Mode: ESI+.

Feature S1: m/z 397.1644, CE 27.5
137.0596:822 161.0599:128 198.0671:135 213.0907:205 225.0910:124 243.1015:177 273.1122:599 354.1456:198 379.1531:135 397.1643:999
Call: The ion is C23H25O6+. Estimated probability 0.98.
Peaks: 137.0596 C8H9O2+ | 161.0599 C10H9O2+ | 198.0671 C13H10O2+• | 213.0907 C14H13O2+ | 225.0910 C15H13O2+ | 243.1015 C15H15O3+ | 273.1122 C16H17O4+ | 354.1456 C21H22O5+• | 379.1531 C23H23O5+ loss of H2O | 397.1643 C23H25O6+ (precursor)

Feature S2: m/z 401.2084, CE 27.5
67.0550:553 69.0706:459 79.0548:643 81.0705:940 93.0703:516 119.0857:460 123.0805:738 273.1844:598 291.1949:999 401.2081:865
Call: Level 3: related to the [M+K]+ ion of 14-hydroxy-14-(hydroxymethyl)-5,9-dimethyltetracyclo[11.2.1.0,.0,]hexadecane-5-carboxylic acid, CC1(C(=O)O)CCCC2(C)C3CCC4CC3(CCC12)CC4(O)CO, with +C2H2 (+26.0157 Da). Likely C22H34O4, observed as [M+K]+. The link is tentative.
Peaks: 67.0550 C5H7+ | 69.0706 C5H9+ | 79.0548 C6H7+ | 81.0705 C6H9+ | 93.0703 C7H9+ | 119.0857 C9H11+ | 123.0805 C8H11O+ | 401.2081 C22H34KO4+ (precursor)

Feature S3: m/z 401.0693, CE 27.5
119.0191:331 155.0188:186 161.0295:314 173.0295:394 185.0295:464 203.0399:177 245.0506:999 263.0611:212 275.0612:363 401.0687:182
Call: No annotation.

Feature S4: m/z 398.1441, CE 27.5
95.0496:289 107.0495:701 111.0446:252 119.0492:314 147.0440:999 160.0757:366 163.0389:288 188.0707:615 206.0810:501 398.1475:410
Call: The ion is C18H24NO9+. Class: Organooxygen compounds. Estimated probability 0.99.
Peaks: 95.0496 C6H7O+ | 107.0495 C7H7O+ | 111.0446 C6H7O2+ | 119.0492 C8H7O+ | 147.0440 C9H7O2+ | 160.0757 C10H10NO+ | 163.0389 C9H7O3+ | 188.0707 C11H10NO2+ | 206.0810 C11H12NO3+ | 398.1475 C18H24NO9+ (precursor)

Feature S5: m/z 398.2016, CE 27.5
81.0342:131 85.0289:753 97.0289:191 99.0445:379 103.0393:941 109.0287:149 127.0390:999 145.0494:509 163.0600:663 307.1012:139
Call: Ion C16H32NO10+, likely [M+NH4]+ of C16H28O10; structure open. Estimated probability 0.99.
Candidates for C16H28O10 [M+NH4]+, with the chance of each: CCC(C)OC1OC(COC(=O)CC(C)(O)CC(=O)O)C(O)C(O)C1O (in silico), p=0.09 | CCCCOC1OC(COC(=O)CC(C)(O)CC(=O)O)C(O)C(O)C1O (in silico), p=0.04 | CC(C)COC1OC(COC(=O)CC(C)(O)CC(=O)O)C(O)C(O)C1O (in silico), p=0.03 | other, p=0.84
Peaks: 81.0342 C5H5O+ | 85.0289 C4H5O2+ | 97.0289 C5H5O2+ | 99.0445 C5H7O2+ | 103.0393 C4H7O3+ | 109.0287 C6H5O2+ | 127.0390 C6H7O3+ | 145.0494 C6H9O4+ | 163.0600 C6H11O5+

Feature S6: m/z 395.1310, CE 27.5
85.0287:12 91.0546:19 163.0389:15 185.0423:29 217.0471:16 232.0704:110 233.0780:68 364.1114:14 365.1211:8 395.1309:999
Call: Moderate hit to Syringin, COc1cc(C=CCO)cc(OC)c1OC1OC(CO)C(O)C(O)C1O; C17H24O9 as [M+Na]+. The formula is firmer than the structure. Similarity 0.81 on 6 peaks.
Peaks: 185.0423 C6H10NaO5+ | 217.0471 C10H10NaO4+ | 232.0704 C11H13NaO4+• | 233.0780 C11H14NaO4+ | 365.1211 C16H22NaO8+ loss of CH2O | 395.1309 C17H24NaO9+ (precursor)

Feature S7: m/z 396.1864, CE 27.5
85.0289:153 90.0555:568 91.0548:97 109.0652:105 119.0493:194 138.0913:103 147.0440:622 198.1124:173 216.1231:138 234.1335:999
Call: Ion C16H30NO10+, likely [M+H]+ of C16H29NO10; structure open. Class: Fatty Acyls. Estimated probability 0.94.
Peaks: 85.0289 C4H5O2+ | 90.0555 C3H8NO2+ | 91.0548 C7H7+ | 109.0652 C7H9O+ | 119.0493 C8H7O+ | 138.0913 C8H12NO+ | 147.0440 C9H7O2+ | 198.1124 C10H16NO3+ | 216.1231 C10H18NO4+ | 234.1335 C10H20NO5+

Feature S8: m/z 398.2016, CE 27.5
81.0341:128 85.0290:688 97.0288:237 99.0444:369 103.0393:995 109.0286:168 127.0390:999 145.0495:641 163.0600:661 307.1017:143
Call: Ion C16H32NO10+, likely [M+NH4]+ of C16H28O10; structure open. Estimated probability 0.99.
Candidates for C16H28O10 [M+NH4]+, with the chance of each: CCC(C)OC1OC(COC(=O)CC(C)(O)CC(=O)O)C(O)C(O)C1O (in silico), p=0.09 | CCCCOC1OC(COC(=O)CC(C)(O)CC(=O)O)C(O)C(O)C1O (in silico), p=0.04 | CC(C)COC1OC(COC(=O)CC(C)(O)CC(=O)O)C(O)C(O)C1O (in silico), p=0.03 | other, p=0.84
Peaks: 81.0341 C5H5O+ | 85.0290 C4H5O2+ | 97.0288 C5H5O2+ | 99.0444 C5H7O2+ | 103.0393 C4H7O3+ | 109.0286 C6H5O2+ | 127.0390 C6H7O3+ | 145.0495 C6H9O4+ | 163.0600 C6H11O5+
